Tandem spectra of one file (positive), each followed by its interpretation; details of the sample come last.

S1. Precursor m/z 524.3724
strong (>30%): 184.0728 [C5H15NO4P+] 524.3707 [C26H55NO7P+ precursor]
medium (5-30%): 104.1067 [C5H14NO+] 185.0769
weak (<5%): 163.0153 166.0598 184.0437 186.0792 250.0225 258.1080 331.9122 339.2849 346.8183 365.0102 387.2677 421.2469 451.0799 498.9542 506.3496 507.3627 509.2823 522.3146
Annotation: Lipid: LPC 18:0 (C26H54NO7P, [M+H]+). Retention time: 5.3 min.

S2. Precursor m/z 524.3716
strong (>30%): 184.0732 [C5H15NO4P+] 524.3717 [C26H55NO7P+ precursor]
medium (5-30%): 104.1069 [C5H14NO+]
weak (<5%): 86.0965 105.1092 124.9964 185.0748 258.1082 341.3056 506.3600 [C26H53NO6P+ (loss of H2O)]
Annotation: Level 3: LPC 18:0 | C26H54NO7P | [M+H]+. The spectrum gives chain length, not branching or attachment site. Retention time: 5.3 min.

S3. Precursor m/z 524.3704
strong (>30%): 184.0732 [C5H15NO4P+] 524.3701 [C26H55NO7P+ precursor]
medium (5-30%): 104.1068 [C5H14NO+]
weak (<5%): 86.0953 125.0012 185.0753 258.1085 341.3050 [C21H41O3+] 506.3612 [C26H53NO6P+ (loss of H2O)]
Annotation: Fragments are those of a lysophosphatidylcholine. Mass fits LPC 18:0, C26H54NO7P, as [M+H]+. Retention time: 5.4 min.

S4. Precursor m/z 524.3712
strong (>30%): 184.0726 [C5H15NO4P+] 524.3707 [C26H55NO7P+ precursor]
medium (5-30%): 104.1067 [C5H14NO+] 341.3047 [C21H41O3+]
weak (<5%): 86.0975 106.0509 125.0004 [C2H6O4P+] 185.0776 258.1116 342.3081 506.3593 [C26H53NO6P+ (loss of H2O)] 508.3023
Annotation: Lipid: LPC 18:0 (C26H54NO7P, [M+H]+). Retention time: 5.4 min.

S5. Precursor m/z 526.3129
strong (>30%): 184.0734 [C5H15NO4P+] 341.3051 [C21H41O3+] 508.3025 [C24H47NO8P+ (loss of H2O)] 524.3730 526.3133 [C24H49NO9P+ precursor]
medium (5-30%): 88.0396 [C3H6NO2+] 104.1054 106.0490 [C3H8NO3+] 155.0137 173.0186 260.0528 [C6H15NO8P+] 342.3072 354.2964 421.2674 422.2837 509.3060 510.3026
weak (<5%): 125.0007 242.0426 343.3179 506.3654 507.3863
Annotation: [M+H]+ of LPS 18:0, C24H48NO9P. Retention time: 5.4 min.

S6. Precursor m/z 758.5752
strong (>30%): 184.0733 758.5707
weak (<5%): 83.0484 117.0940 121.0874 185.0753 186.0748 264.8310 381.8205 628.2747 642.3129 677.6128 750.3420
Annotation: No annotation. Retention time: 6.0 min.

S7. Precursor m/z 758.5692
strong (>30%): 184.0724 [C5H15NO4P+] 758.5705 [C42H81NO8P+ precursor]
medium (5-30%): 185.0746 755.5461
weak (<5%): 86.0978 119.0864 184.0228 184.1053 264.2760 274.0690 296.9767 311.0974 394.0328 406.7584 440.9948 448.4132 550.4988 606.3884 662.7488 673.9523 695.4661 733.8017
Annotation: Fragments are those of a phosphatidylcholine. Mass fits PC 34:2, C42H80NO8P, as [M+H]+. Retention time: 6.1 min.

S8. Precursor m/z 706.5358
strong (>30%): 184.0721 [C9H12O4+•] 706.5372 [C38H77NO8P+ precursor]
medium (5-30%): 184.0386 [C11H6NO2+] 186.0826 264.2639 348.0121 577.5188 [C37H69O4+] 657.5336 670.6705
weak (<5%): 104.1079 177.1044 179.0349 185.0724 236.9615 296.1856 328.9588 337.8618 516.2221 558.8242 639.0466 703.5870 704.4690
Annotation: Fragments are those of a phosphatidylcholine. Mass fits PC 30:0, C38H76NO8P, as [M+H]+. Only the total of carbons and double bonds is known. Retention time: 6.5 min.

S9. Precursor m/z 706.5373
strong (>30%): 184.0734 [C5H15NO4P+] 706.5381 [C38H77NO8P+ precursor]
medium (5-30%): 704.5263
weak (<5%): 177.1141 185.0769 274.0932 292.1073 703.5814 704.5821 704.8880
Annotation: [M+H]+ of PC 30:0, C38H76NO8P (rule-based lipid annotation). Retention time: 6.6 min.

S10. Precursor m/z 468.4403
strong (>30%): 311.2939 [C20H39O2+] 368.3533 [C23H46NO2+] 468.4423 [C29H58NO3+ precursor]
medium (5-30%): 84.0814 [C5H10N+] 102.0917 [C5H12NO+] 109.0999 294.7845 326.3049 [C20H40NO2+] 350.2585 355.7751 369.3521 [C27H45+ (loss of C2H13NO3)] 431.0159 466.3238
weak (<5%): 190.9599 263.1025 301.8920 305.8374 343.9738 398.9916 412.9120 437.2947 450.2711
Annotation: Ion formula C29H58NO3+; adduct and structure open. Retention time: 6.6 min.
Possible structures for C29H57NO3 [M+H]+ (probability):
CCCCCCCCCCCCCCCCCC(=O)OCCN1C(C)(C)CC(O)CC1(C)C (0.14)
other (0.86)

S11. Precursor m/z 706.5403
strong (>30%): 184.0740 [C5H15NO4P+] 706.5405 [C38H77NO8P+ precursor]
medium (5-30%): 185.0764 476.9065 702.6487
weak (<5%): 124.9975 150.9758 166.9870 239.0474 253.1595 285.9922 315.7656 318.9486 361.2122 414.0215 481.2721 508.0215 606.6025 658.2349 662.0955 703.5510 704.6001
Annotation: PC 30:0, C38H76NO8P, [M+H]+; phosphatidylcholine by its class-specific fragments. Only the total of carbons and double bonds is known. Retention time: 6.8 min.

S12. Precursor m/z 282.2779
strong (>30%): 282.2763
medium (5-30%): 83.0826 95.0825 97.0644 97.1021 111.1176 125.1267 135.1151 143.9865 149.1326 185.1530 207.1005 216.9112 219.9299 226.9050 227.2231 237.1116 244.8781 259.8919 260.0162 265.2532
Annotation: Not annotated. Retention time: 6.8 min.

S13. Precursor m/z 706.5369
strong (>30%): 184.0722 [C5H15NO4P+] 706.5405 [C38H77NO8P+ precursor]
medium (5-30%): 124.9991 [C2H6O4P+]
weak (<5%): 186.0791 214.0756 236.9164 237.0856 246.0524 259.0428 279.9624 292.1038 342.1773 379.1736 487.1226 496.1783 541.3262 543.8906 562.7983 579.9927 615.9280 704.5198 704.5674
Annotation: Fragments are those of a phosphatidylcholine. Mass fits PC 30:0, C38H76NO8P, as [M+H]+. Only the total of carbons and double bonds is known. Retention time: 6.9 min.

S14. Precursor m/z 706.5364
strong (>30%): 184.0724 [C5H15NO4P+] 706.5408 [C38H77NO8P+ precursor]
medium (5-30%): 86.0963 [C5H12N+] 185.0767 274.0992 704.5251
weak (<5%): 125.0001 151.0378 163.0138 178.0490 204.0876 283.0362 326.9537 403.1267 409.7592 426.7110 450.3014 510.4356 544.4983 595.6660 603.6239 704.3778
Annotation: Fragments are those of a phosphatidylcholine. Mass fits PC 30:0, C38H76NO8P, as [M+H]+. Retention time: 6.9 min.

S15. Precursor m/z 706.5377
strong (>30%): 184.0730 [C5H15NO4P+] 706.5347 [C38H77NO8P+ precursor]
medium (5-30%): 125.0010
weak (<5%): 80.9475 109.0674 154.0340 185.0732 204.0898 215.0669 280.2604 346.0711 349.7845 366.1307 380.3764 548.5338 559.9179 586.9152 607.7917 620.7453 636.6944 639.6206 704.5125
Annotation: [M+H]+ of PC 30:0, C38H76NO8P (rule-based lipid annotation). Retention time: 7.0 min.

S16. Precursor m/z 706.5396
strong (>30%): 184.0724 [C5H15NO4P+] 706.5337
medium (5-30%): 124.9976 185.0763
weak (<5%): 127.0047 137.1325 195.1176 197.0500 274.0908 292.1050 337.1060 350.9377 490.5117 523.4862 532.7895 536.8328 562.5247 603.1901 611.3252 622.0263 641.2986 704.5278
Annotation: PC 30:0, C38H76NO8P, [M+H]+; phosphatidylcholine by its class-specific fragments. Sum composition; the individual chains are not resolved. Retention time: 7.1 min.

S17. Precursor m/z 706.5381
strong (>30%): 184.0733 [C5H15NO4P+] 706.5410 [C38H77NO8P+ precursor]
medium (5-30%): 124.9999 [C2H6O4P+] 185.0761 704.5222
weak (<5%): 86.0946 134.0882 156.9963 187.1045 264.2670 327.0059 389.8095 467.1220 498.6898 521.4176 523.4703 524.6049 633.0636 650.4904 666.9721 668.6992 704.4679
Annotation: phosphatidylcholine; PC 30:0; C38H76NO8P; [M+H]+. Retention time: 7.1 min.

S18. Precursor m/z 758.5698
strong (>30%): 184.0731 [C5H15NO4P+] 758.5654 [C42H81NO8P+ precursor]
medium (5-30%): 185.0750 756.5554
weak (<5%): 86.0872 124.9969 204.0853 264.2705 430.9850 521.5210 755.5352
Annotation: phosphatidylcholine; PC 34:2; C42H80NO8P; [M+H]+. Retention time: 7.2 min.

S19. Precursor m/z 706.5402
strong (>30%): 184.0734 [C5H15NO4P+] 706.5391 [C38H77NO8P+ precursor]
medium (5-30%): 185.0746 704.5157
weak (<5%): 121.0263 125.0005 149.0565 149.0952 162.9514 201.1115 447.3148 525.4868 548.7455 583.8088 643.7590 703.5621
Annotation: Lipid: PC 30:0 (C38H76NO8P, [M+H]+). Retention time: 7.6 min.

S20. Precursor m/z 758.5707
strong (>30%): 184.0731 [C5H15NO4P+] 758.5692 [C42H81NO8P+ precursor]
weak (<5%): 124.9967 185.0780 756.5305
Annotation: Lipid: PC 34:2 (C42H80NO8P, [M+H]+). Retention time: 7.7 min.

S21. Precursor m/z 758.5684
strong (>30%): 184.0727 [C5H15NO4P+] 758.5695 [C42H81NO8P+ precursor]
weak (<5%): 124.9987 [C2H6O4P+] 185.0731 755.5370
Annotation: PC 34:2, C42H80NO8P, [M+H]+; phosphatidylcholine by its class-specific fragments. Retention time: 7.8 min.

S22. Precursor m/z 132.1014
strong (>30%): 86.0958 [C5H12N+ (loss of CH2O2)] 132.1018 [C6H14NO2+ precursor]
medium (5-30%): 88.0060 90.0543 [C3H8NO2+ (loss of C3H6)] 115.9626 120.0226
weak (<5%): 122.0210
Annotation: C6H14NO2+; most likely C6H13NO2 as [M+H]+. No structure assigned. Class: Carboxylic acids and derivatives. Retention time: 7.9 min.
Possible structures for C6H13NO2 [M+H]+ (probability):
Leucine, CC(C)CC(N)C(=O)O (0.24)
2-(propylamino)propanoic acid, CCCNC(C)C(=O)O (0.04)
2-(propan-2-ylamino)propanoic acid, CC(C)NC(C)C(=O)O (0.04)
other (0.68)

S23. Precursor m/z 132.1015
strong (>30%): 86.0965 [C5H12N+ (loss of CH2O2)] 132.1031 [C6H14NO2+ precursor]
medium (5-30%): 88.0039 89.9065 97.0141 100.0131 112.0166 120.0200
Annotation: C6H14NO2+; most likely C6H13NO2 as [M+H]+. No structure assigned. Class: Carboxylic acids and derivatives. Retention time: 7.9 min.
Possible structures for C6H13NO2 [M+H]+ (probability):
Leucine, CC(C)CC(N)C(=O)O (0.28)
Isoleucine, CCC(C)C(N)C(=O)O (0.12)
other (0.60)

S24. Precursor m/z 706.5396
strong (>30%): 184.0729 [C5H15NO4P+]
medium (5-30%): 185.0796 706.5320 [C38H77NO8P+ precursor]
weak (<5%): 79.8855 704.5276
Annotation: phosphatidylcholine; PC 30:0; C38H76NO8P; [M+H]+. Retention time: 8.2 min.

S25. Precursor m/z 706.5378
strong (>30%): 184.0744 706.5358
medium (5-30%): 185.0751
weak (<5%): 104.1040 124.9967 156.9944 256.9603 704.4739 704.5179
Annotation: [M+H]+ of PC 30:0, C38H76NO8P (rule-based lipid annotation). Sum composition; the individual chains are not resolved. Retention time: 8.2 min.

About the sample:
Acquired on: maXis
This injection: run type: pooled QC
Data set: CalTech murine model autism study
